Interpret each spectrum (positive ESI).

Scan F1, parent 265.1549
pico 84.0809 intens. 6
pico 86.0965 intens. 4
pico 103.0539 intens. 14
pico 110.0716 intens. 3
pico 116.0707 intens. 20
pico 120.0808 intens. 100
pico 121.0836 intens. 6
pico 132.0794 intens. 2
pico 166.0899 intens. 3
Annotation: C14H21N2O3+; most likely C14H20N2O3 as [M+H]+. No structure assigned. Class: Carboxylic acids and derivatives. Estimated probability 0.99. Elutes at 3.5 min.
Fragment ions: 84.0809 C5H10N+ | 86.0965 C5H12N+ | 103.0539 C8H7+ | 116.0707 C5H10NO2+ | 120.0808 C8H10N+

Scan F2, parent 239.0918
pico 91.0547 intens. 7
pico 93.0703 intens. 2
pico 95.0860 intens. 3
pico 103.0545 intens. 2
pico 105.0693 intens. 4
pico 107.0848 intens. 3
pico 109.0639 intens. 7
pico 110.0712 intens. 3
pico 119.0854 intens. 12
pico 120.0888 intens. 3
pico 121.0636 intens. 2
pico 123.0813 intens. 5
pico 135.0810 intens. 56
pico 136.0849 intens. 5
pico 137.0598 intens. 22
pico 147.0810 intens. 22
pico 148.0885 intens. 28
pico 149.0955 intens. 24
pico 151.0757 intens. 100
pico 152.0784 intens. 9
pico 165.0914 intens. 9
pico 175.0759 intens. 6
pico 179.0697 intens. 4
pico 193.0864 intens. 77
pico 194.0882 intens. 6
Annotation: C12H15O5+; most likely C12H14O5 as [M+H]+. No structure assigned. Estimated probability 0.76. Elutes at 3.6 min.
Fragment ions: 91.0547 C7H7+ | 105.0693 C8H9+ | 109.0639 C7H9O+ | 119.0854 C9H11+ | 123.0813 C8H11O+ | 135.0810 C9H11O+ | 137.0598 C8H9O2+ | 147.0810 C10H11O+ (loss of C2H4O4) | 149.0955 C10H13O+ (loss of C2H2O4) | 151.0757 C9H11O2+ (loss of C3H4O3) | 165.0914 C10H13O2+ (loss of C2H2O3) | 175.0759 C11H11O2+ (loss of CH2O2 + H2O) | 179.0697 C10H11O3+ (loss of C2H4O2) | 193.0864 C11H13O3+ (loss of CH2O2)

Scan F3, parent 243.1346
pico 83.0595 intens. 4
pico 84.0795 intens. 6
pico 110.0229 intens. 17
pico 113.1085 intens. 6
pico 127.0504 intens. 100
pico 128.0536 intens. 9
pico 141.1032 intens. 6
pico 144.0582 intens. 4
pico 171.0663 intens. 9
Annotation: C11H19N2O4+; most likely C11H18N2O4 as [M+H]+. No structure assigned. Estimated probability 0.92. Elutes at 1.6 min.
Fragment ions: 83.0595 C4H7N2+ | 110.0229 C5H4NO2+ | 113.1085 C6H13N2+ | 127.0504 C5H7N2O2+ | 141.1032 C7H13N2O+ | 171.0663 C8H11O4+ (loss of C3H8N2)

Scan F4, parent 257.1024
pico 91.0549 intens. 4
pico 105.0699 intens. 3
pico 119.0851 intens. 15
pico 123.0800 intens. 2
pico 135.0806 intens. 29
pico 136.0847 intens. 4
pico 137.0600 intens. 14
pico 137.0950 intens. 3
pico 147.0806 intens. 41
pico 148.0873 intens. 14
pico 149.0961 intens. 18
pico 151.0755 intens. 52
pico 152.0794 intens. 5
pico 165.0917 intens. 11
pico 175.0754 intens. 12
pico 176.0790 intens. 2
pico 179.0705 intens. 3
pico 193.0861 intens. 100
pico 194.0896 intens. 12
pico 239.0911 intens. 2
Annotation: C12H17O6+; most likely C12H16O6 as [M+H]+. No structure assigned. Estimated probability 0.93. Elutes at 3.6 min.
Fragment ions: 91.0549 C7H7+ | 119.0851 C9H11+ | 135.0806 C9H11O+ | 137.0600 C8H9O2+ | 147.0806 C10H11O+ | 149.0961 C10H13O+ | 151.0755 C9H11O2+ | 165.0917 C10H13O2+ (loss of C2H4O4) | 175.0754 C11H11O2+ (loss of CH6O4) | 193.0861 C11H13O3+ (loss of CH2O2 + H2O)
Chance of each structure for C12H16O6 [M+H]+: Paralactonic acid D, CC1C=C(CCC(=O)O)C(=O)OC1CCC(=O)O (0.07) | CC1(C)CC(=O)C(C(CC(=O)O)C(=O)O)=C(O)C1 (0.04) | other (0.89)

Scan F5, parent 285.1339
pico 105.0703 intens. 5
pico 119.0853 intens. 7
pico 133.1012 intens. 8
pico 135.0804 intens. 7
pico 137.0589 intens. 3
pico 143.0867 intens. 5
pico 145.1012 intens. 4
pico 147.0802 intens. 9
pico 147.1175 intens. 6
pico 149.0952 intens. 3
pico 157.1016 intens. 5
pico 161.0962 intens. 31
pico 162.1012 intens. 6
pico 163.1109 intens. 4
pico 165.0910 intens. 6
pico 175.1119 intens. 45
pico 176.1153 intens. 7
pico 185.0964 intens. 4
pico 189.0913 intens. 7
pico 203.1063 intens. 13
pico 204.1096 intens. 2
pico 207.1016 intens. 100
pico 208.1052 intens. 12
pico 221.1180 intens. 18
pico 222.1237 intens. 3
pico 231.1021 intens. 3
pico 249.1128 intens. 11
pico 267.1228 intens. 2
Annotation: C14H21O6+; most likely C14H20O6 as [M+H]+. No structure assigned. Estimated probability 0.96. Elutes at 4.1 min.
Fragment ions: 105.0703 C8H9+ | 119.0853 C9H11+ | 133.1012 C10H13+ | 135.0804 C9H11O+ | 143.0867 C11H11+ | 147.0802 C10H11O+ | 147.1175 C11H15+ | 157.1016 C12H13+ | 161.0962 C11H13O+ | 165.0910 C10H13O2+ | 175.1119 C12H15O+ | 189.0913 C12H13O2+ (loss of C2H8O4) | 203.1063 C13H15O2+ (loss of CH6O4) | 207.1016 C12H15O3+ (loss of C2H6O3) | 221.1180 C13H17O3+ (loss of CH2O2 + H2O) | 249.1128 C14H17O4+ (loss of 2 H2O)

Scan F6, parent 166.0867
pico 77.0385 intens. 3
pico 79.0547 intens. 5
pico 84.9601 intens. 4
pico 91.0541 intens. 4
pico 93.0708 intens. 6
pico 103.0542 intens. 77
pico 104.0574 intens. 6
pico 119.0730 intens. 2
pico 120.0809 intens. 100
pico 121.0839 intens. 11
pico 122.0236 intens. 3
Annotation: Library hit: Phenylalanine; C9H11NO2; [M+H]+; NC(Cc1ccccc1)C(=O)O. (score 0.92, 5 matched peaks). Elutes at 1.3 min.
Fragment ions: 79.0547 C6H7+ (*c1ccccc1) | 91.0541 C7H7+ benzyl/tropylium | 93.0708 C7H9+ (*Cc1ccccc1) | 103.0542 C8H7+ (loss of CH5NO2) | 120.0809 C8H10N+ phenylalanine immonium

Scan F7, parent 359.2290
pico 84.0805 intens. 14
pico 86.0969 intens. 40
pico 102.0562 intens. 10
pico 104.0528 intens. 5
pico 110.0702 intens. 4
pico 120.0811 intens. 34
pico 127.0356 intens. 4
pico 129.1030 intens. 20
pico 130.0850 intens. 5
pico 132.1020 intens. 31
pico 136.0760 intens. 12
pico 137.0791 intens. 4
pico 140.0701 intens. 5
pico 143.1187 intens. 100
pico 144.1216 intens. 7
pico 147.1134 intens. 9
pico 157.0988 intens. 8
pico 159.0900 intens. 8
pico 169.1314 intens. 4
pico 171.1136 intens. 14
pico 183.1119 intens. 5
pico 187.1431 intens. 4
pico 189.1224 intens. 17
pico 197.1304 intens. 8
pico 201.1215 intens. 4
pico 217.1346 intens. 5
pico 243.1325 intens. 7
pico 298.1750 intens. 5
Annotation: C16H31N4O5+; most likely C16H30N4O5 as [M+H]+. No structure assigned. Estimated probability 0.94. Elutes at 3.7 min.
Fragment ions: 84.0805 C5H10N+ | 86.0969 C5H12N+ | 102.0562 C4H8NO2+ | 120.0811 C8H10N+ | 129.1030 C6H13N2O+ | 132.1020 C6H14NO2+ | 136.0760 C8H10NO+ | 140.0701 C7H10NO2+ | 143.1187 C7H15N2O+ | 147.1134 C6H15N2O2+ | 171.1136 C8H15N2O2+ | 183.1119 C9H15N2O2+ | 189.1224 C8H17N2O3+ | 217.1346 C13H17N2O+ | 243.1325 C11H19N2O4+ | 298.1750 C14H24N3O4+ (loss of C2H7NO)

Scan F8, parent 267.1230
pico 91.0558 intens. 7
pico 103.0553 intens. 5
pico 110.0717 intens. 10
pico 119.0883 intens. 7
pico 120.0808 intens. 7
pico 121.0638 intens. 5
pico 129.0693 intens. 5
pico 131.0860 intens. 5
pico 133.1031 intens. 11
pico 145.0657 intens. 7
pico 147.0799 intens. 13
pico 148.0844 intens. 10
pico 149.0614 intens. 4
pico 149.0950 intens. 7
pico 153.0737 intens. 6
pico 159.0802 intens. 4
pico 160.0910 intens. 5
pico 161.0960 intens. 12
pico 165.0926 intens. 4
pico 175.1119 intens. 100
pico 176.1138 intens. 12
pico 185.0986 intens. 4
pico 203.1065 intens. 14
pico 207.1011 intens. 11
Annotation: C14H19O5+; most likely C14H18O5 as [M+H]+. No structure assigned. Estimated probability 0.95. Elutes at 3.9 min.
Fragment ions: 103.0553 C8H7+ | 121.0638 C8H9O+ | 129.0693 C10H9+ | 131.0860 C10H11+ | 145.0657 C10H9O+ | 147.0799 C10H11O+ | 149.0950 C10H13O+ | 159.0802 C11H11O+ | 161.0960 C11H13O+ | 175.1119 C12H15O+ (loss of C2H4O4) | 203.1065 C13H15O2+ (loss of CH2O2 + H2O) | 207.1011 C12H15O3+ (loss of C2H4O2)
Chance of each structure for C14H18O5 [M+H]+: 3,4-dimethyl-5-carboxyethylene-2-furanpentanoic acid, Cc1c(C=CC(=O)O)oc(CCCCC(=O)O)c1C (0.11) | 2-[(3,5-diethyl-4-hydroxyphenyl)methyl]propanedioic acid, CCc1cc(CC(C(=O)O)C(=O)O)cc(CC)c1O (0.07) | other (0.82)

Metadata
Organism or sample type: Kyphosus
MS platform: maXis
Method: polar C18, ESI positive, DDA, maXis HD
Gut section: midgut 4
Material: gut digesta
Extract: 50% MeOH/H2O
Title: Fishgut Samples from Kona June 2019
Repository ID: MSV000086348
